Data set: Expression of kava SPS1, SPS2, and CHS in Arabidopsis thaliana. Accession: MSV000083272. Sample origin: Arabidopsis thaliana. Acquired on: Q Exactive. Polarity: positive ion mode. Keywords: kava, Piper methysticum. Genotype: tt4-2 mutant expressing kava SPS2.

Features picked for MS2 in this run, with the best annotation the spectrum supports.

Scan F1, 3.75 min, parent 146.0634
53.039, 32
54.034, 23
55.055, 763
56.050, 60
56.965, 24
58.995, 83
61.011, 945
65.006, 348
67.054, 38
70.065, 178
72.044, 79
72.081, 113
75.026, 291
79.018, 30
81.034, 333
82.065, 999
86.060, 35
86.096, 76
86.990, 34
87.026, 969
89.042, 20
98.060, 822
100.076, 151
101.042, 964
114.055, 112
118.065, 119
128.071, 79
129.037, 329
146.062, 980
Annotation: Unknown.

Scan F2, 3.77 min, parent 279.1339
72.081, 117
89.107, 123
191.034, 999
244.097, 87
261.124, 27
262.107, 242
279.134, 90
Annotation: C14H19N2O4+; most likely C14H18N2O4 as [M+H]+. No structure assigned. Class: Cinnamic acids and derivatives.
Chance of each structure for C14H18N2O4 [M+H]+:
  12% NCCCCNC(=O)C=Cc1ccc(O)c(C(=O)O)c1 (in silico)
  88% none of these
Peak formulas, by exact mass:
  m/z 72.081 C4H10N+
  m/z 89.107 C4H13N2+
  m/z 191.034 C10H7O4+ loss of C4H12N2
  m/z 244.097 C14H14NO3+ loss of H2O + NH3
  m/z 262.107 C14H16NO4+ loss of NH3
  m/z 279.134 C14H19N2O4+ (precursor)

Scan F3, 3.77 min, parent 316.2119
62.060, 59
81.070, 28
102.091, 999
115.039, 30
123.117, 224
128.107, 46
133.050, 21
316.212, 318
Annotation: C16H30NO5+; most likely C16H29NO5 as [M+H]+. No structure assigned. Class: Fatty Acyls.
Chance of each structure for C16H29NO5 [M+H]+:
  11% COC(=O)CCC(=O)OCCN1C(C)(C)CC(O)CC1(C)C
  3% CC1(C)CC(OC(=O)CCCC(=O)O)CC(C)(C)N1CCO (in silico)
  3% COC(=O)CCC(=O)OC1CC(C)(C)N(CCO)C(C)(C)C1 (in silico)
  83% none of these
Peak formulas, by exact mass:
  m/z 62.060 C2H8NO+
  m/z 102.091 C5H12NO+
  m/z 123.117 C9H15+
  m/z 128.107 C7H14NO+
  m/z 316.212 C16H30NO5+ (precursor)

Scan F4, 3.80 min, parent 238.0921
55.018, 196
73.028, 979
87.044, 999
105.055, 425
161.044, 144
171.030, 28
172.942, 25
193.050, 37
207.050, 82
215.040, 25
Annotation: Composition C8H16NO7+; not identified further.
Peak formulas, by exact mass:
  m/z 55.018 C3H3O+
  m/z 73.028 C3H5O2+
  m/z 87.044 C4H7O2+
  m/z 105.055 C4H9O3+
  m/z 161.044 C6H9O5+ loss of C2H7NO2
  m/z 207.050 C7H11O7+ loss of CH5N

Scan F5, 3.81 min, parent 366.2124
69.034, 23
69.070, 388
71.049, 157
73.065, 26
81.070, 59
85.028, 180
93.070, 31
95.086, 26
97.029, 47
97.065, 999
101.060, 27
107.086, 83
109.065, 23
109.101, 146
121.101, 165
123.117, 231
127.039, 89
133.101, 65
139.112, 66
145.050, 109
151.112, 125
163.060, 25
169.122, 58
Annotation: C16H32NO8+; most likely C16H28O8 as [M+NH4]+. No structure assigned.
Peak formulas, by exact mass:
  m/z 69.070 C5H9+
  m/z 71.049 C4H7O+
  m/z 81.070 C6H9+
  m/z 85.028 C4H5O2+
  m/z 97.029 C5H5O2+
  m/z 97.065 C6H9O+
  m/z 107.086 C8H11+
  m/z 109.101 C8H13+
  m/z 121.101 C9H13+
  m/z 123.117 C9H15+
  m/z 127.039 C6H7O3+
  m/z 133.101 C10H13+
  m/z 139.112 C9H15O+
  m/z 145.050 C6H9O4+
  m/z 151.112 C10H15O+
  m/z 169.122 C10H17O2+

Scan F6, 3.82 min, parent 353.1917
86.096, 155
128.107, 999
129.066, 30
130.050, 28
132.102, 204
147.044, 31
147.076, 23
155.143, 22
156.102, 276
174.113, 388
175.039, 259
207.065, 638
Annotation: C14H29N2O8+; most likely C14H25NO8 as [M+NH4]+. No structure assigned.
Peak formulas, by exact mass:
  m/z 86.096 C5H12N+
  m/z 128.107 C7H14NO+
  m/z 132.102 C6H14NO2+
  m/z 156.102 C8H14NO2+
  m/z 174.113 C8H16NO3+
  m/z 175.039 C10H7O3+
  m/z 207.065 C11H11O4+

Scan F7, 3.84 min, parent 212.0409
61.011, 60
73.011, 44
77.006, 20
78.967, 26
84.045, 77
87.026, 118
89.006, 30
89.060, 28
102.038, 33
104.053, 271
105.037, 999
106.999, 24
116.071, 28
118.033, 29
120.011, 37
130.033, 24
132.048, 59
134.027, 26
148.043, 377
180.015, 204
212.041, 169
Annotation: C6H14NO3S2+; most likely C6H13NO3S2 as [M+H]+. No structure assigned.
Peak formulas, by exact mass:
  m/z 61.011 C2H5S+
  m/z 73.011 C3H5S+
  m/z 84.045 C4H6NO+
  m/z 87.026 C4H7S+
  m/z 104.053 C4H10NS+
  m/z 105.037 C4H9OS+
  m/z 132.048 C5H10NOS+ loss of CH4O2S
  m/z 148.043 C5H10NO2S+ loss of CH4OS
  m/z 180.015 C5H10NO2S2+ loss of CH4O
  m/z 212.041 C6H14NO3S2+ (precursor)

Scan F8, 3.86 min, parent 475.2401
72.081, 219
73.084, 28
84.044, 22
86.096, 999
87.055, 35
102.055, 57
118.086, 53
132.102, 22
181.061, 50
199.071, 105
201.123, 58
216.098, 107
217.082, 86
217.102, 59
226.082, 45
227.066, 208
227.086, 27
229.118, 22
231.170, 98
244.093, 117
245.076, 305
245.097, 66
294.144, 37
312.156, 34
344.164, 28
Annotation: C20H35N4O9+; most likely C20H34N4O9 as [M+H]+. No structure assigned.
Peak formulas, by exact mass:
  m/z 72.081 C4H10N+
  m/z 86.096 C5H12N+
  m/z 102.055 C4H8NO2+
  m/z 118.086 C5H12NO2+
  m/z 181.061 C8H9N2O3+
  m/z 199.071 C8H11N2O4+
  m/z 201.123 C9H17N2O3+
  m/z 216.098 C8H14N3O4+
  m/z 217.082 C8H13N2O5+
  m/z 217.102 C17H13+
  m/z 226.082 C9H12N3O4+
  m/z 227.066 C9H11N2O5+
  m/z 231.170 C11H23N2O3+
  m/z 244.093 C9H14N3O5+

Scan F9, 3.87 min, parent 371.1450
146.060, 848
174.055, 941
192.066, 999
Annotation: C16H23N2O8+; most likely C16H19NO8 as [M+NH4]+. No structure assigned.
Chance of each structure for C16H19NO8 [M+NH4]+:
  35% 2-oxindole-3-acetyl-glucose, O=C(CC1C(=O)Nc2ccccc21)OC1OC(CO)C(O)C(O)C1O
  3% O=C(O)Cc1cn(OC2OC(CO)C(O)C(O)C2O)c2ccccc12
  3% O=C(O)CC1C(=O)N(C2OC(CO)C(O)C(O)C2O)c2ccccc21
  59% none of these
Peak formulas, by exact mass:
  m/z 146.060 C9H8NO+
  m/z 174.055 C10H8NO2+
  m/z 192.066 C10H10NO3+

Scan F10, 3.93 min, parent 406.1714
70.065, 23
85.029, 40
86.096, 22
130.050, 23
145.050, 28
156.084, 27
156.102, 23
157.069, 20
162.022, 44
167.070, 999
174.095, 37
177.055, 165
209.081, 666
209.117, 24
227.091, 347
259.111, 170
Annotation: C17H28NO10+; most likely C17H24O10 as [M+NH4]+. No structure assigned. Class: Organooxygen compounds.
Chance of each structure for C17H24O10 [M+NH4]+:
  16% COc1cc(CCC(=O)O)cc(OC)c1OC1OC(CO)C(O)C(O)C1O (in silico)
  3% COc1cc(CCC(=O)OC2OC(CO)C(O)C(O)C2O)cc(OC)c1O (in silico)
  81% none of these
Peak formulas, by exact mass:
  m/z 85.029 C4H5O2+
  m/z 167.070 C9H11O3+
  m/z 177.055 C10H9O3+
  m/z 209.081 C11H13O4+
  m/z 227.091 C11H15O5+

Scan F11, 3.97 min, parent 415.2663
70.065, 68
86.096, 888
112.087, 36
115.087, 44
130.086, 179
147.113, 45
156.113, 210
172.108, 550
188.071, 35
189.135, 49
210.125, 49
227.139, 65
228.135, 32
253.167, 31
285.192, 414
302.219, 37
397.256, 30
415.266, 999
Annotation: C18H35N6O5+; most likely C18H34N6O5 as [M+H]+. No structure assigned.
Peak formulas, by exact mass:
  m/z 70.065 C4H8N+
  m/z 86.096 C5H12N+
  m/z 112.087 C5H10N3+
  m/z 115.087 C5H11N2O+
  m/z 130.086 C6H12NO2+
  m/z 147.113 C6H15N2O2+
  m/z 156.113 C7H14N3O+
  m/z 172.108 C7H14N3O2+
  m/z 189.135 C7H17N4O2+
  m/z 227.139 C11H19N2O3+
  m/z 285.192 C13H25N4O3+
  m/z 302.219 C13H28N5O3+
  m/z 415.266 C18H35N6O5+ (precursor)

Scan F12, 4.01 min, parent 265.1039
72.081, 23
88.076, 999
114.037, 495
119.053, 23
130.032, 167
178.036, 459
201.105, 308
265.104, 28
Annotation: C10H21N2O2S2+; most likely C10H20N2O2S2 as [M+H]+. No structure assigned.
Chance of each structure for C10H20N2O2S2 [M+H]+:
  19% N-(4-methylsulfinylbutyl)morpholine-4-carbothioamide, CS(=O)CCCCNC(=S)N1CCOCC1
  81% none of these
Peak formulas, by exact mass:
  m/z 88.076 C4H10NO+
  m/z 114.037 C5H8NS+
  m/z 130.032 C5H8NOS+
  m/z 178.036 C6H12NOS2+ loss of C4H9NO
  m/z 201.105 C9H17N2OS+ loss of CH4OS
  m/z 265.104 C10H21N2O2S2+ (precursor)

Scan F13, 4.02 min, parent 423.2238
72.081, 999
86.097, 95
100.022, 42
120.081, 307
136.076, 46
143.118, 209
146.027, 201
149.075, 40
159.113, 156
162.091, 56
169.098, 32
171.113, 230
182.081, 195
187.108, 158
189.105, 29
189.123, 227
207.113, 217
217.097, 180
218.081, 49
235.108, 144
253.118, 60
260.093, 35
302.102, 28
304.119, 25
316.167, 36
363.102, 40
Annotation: C20H31N4O6+; most likely C20H30N4O6 as [M+H]+. No structure assigned.
Peak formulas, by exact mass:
  m/z 72.081 C4H10N+
  m/z 86.097 C5H12N+
  m/z 120.081 C8H10N+
  m/z 136.076 C8H10NO+
  m/z 143.118 C7H15N2O+
  m/z 159.113 C7H15N2O2+
  m/z 162.091 C10H12NO+
  m/z 171.113 C8H15N2O2+
  m/z 182.081 C9H12NO3+
  m/z 187.108 C8H15N2O3+
  m/z 189.123 C8H17N2O3+
  m/z 207.113 C11H15N2O2+
  m/z 217.097 C12H13N2O2+
  m/z 218.081 C12H12NO3+
  m/z 235.108 C12H15N2O3+
  m/z 253.118 C12H17N2O4+

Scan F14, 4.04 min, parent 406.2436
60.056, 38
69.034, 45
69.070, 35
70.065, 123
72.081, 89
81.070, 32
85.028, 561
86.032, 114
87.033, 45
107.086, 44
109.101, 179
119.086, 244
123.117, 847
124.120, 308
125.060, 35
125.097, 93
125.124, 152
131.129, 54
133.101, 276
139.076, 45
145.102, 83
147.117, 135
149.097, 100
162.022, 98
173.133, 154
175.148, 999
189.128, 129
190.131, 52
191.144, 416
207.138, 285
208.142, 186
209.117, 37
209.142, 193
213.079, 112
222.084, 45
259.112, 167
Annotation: C19H36NO8+; most likely C19H32O8 as [M+NH4]+. No structure assigned.
Peak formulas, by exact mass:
  m/z 69.034 C4H5O+
  m/z 85.028 C4H5O2+
  m/z 107.086 C8H11+
  m/z 109.101 C8H13+
  m/z 119.086 C9H11+
  m/z 123.117 C9H15+
  m/z 125.097 C8H13O+
  m/z 133.101 C10H13+
  m/z 139.076 C8H11O2+
  m/z 145.102 C11H13+
  m/z 147.117 C11H15+
  m/z 149.097 C10H13O+
  m/z 173.133 C13H17+
  m/z 175.148 C13H19+
  m/z 189.128 C13H17O+
  m/z 207.138 C13H19O2+
  m/z 213.079 C13H11NO2+•

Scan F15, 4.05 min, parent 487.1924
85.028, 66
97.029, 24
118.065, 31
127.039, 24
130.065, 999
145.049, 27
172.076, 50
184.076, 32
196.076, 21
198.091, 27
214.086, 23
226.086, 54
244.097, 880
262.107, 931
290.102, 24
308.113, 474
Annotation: Composition C21H31N2O11+; not identified further.
Peak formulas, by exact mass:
  m/z 85.028 C4H5O2+
  m/z 130.065 C9H8N+
  m/z 172.076 C11H10NO+
  m/z 226.086 C14H12NO2+
  m/z 244.097 C14H14NO3+
  m/z 262.107 C14H16NO4+
  m/z 308.113 C15H18NO6+

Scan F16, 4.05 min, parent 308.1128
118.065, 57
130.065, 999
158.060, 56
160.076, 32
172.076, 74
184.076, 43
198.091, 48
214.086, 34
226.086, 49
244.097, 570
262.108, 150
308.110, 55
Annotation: Composition C15H18NO6+; not identified further.
Peak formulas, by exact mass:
  m/z 118.065 C8H8N+
  m/z 130.065 C9H8N+
  m/z 158.060 C10H8NO+
  m/z 172.076 C11H10NO+
  m/z 184.076 C12H10NO+
  m/z 198.091 C13H12NO+
  m/z 226.086 C14H12NO2+ loss of CH6O4
  m/z 244.097 C14H14NO3+ loss of CH2O2 + H2O
  m/z 262.108 C14H16NO4+ loss of CH2O2
  m/z 308.110 C15H18NO6+ (precursor)

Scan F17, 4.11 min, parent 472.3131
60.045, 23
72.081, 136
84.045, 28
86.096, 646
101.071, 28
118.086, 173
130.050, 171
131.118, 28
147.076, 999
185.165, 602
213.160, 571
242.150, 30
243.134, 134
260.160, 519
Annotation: C22H42N5O6+; most likely C22H41N5O6 as [M+H]+. No structure assigned.
Peak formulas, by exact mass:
  m/z 72.081 C4H10N+
  m/z 86.096 C5H12N+
  m/z 118.086 C5H12NO2+
  m/z 130.050 C5H8NO3+
  m/z 147.076 C5H11N2O3+
  m/z 185.165 C10H21N2O+
  m/z 213.160 C11H21N2O2+
  m/z 243.134 C11H19N2O4+
  m/z 260.160 C11H22N3O4+

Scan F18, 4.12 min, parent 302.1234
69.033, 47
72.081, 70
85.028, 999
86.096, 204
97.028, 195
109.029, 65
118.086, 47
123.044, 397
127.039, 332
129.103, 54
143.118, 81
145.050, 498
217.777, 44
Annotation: Composition C13H20NO7+; not identified further. Class: Organooxygen compounds.
Peak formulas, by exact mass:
  m/z 69.033 C4H5O+
  m/z 85.028 C4H5O2+
  m/z 97.028 C5H5O2+
  m/z 109.029 C6H5O2+
  m/z 123.044 C7H7O2+
  m/z 127.039 C6H7O3+
  m/z 145.050 C6H9O4+
